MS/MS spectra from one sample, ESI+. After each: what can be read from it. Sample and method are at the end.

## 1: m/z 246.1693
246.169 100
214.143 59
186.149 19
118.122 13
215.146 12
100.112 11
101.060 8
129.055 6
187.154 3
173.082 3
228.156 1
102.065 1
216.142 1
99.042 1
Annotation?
Main product ions: 214.143 C11H20NO3+, 186.149 C10H20NO2+, 118.122 C6H16NO+, 100.112 C6H14N+. Ion formula C12H24NO4+; adduct and structure open. Estimated probability 1.00. Observed at 3.4 min.

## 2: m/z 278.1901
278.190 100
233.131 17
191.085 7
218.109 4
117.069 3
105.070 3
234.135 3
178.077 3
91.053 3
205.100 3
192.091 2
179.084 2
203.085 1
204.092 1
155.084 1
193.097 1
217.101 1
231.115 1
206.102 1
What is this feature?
Assigned ions: 233.131 C18H17+, 205.100 C16H13+, 191.085 C15H11+, 117.069 C9H9+, 105.070 C8H9+, 91.053 C7H7+. Ion formula C20H24N+; adduct and structure open. Likely class: Dibenzocycloheptenes. Estimated probability 1.00. Observed at 4.2 min.

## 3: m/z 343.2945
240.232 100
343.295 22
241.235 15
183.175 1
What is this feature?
Ion formula C19H39N2O3+; adduct and structure open. Likely class: Carboxylic acids and derivatives. Estimated probability 1.00. Observed at 4.7 min.

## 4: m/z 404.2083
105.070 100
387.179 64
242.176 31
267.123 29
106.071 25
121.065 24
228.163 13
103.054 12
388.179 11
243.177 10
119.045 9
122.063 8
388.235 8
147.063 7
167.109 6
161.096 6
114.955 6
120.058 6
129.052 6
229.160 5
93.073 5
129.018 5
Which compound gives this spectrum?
Fragment formulas: 387.179 C22H27O6+, 267.123 C14H19O5+, 242.176 C13H24NO3+, 121.065 C8H9O+, 105.070 C8H9+, 103.054 C8H7+. Ion formula C22H30NO6+; adduct and structure open. Estimated probability 0.96. Observed at 4.8 min.

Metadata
Organism or sample type: Homo sapiens
Instrument: maXis
Preparation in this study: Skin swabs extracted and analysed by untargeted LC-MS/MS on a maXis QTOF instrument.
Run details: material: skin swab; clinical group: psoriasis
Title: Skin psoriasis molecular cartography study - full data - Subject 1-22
Keywords: Skin, Psoriasis
MassIVE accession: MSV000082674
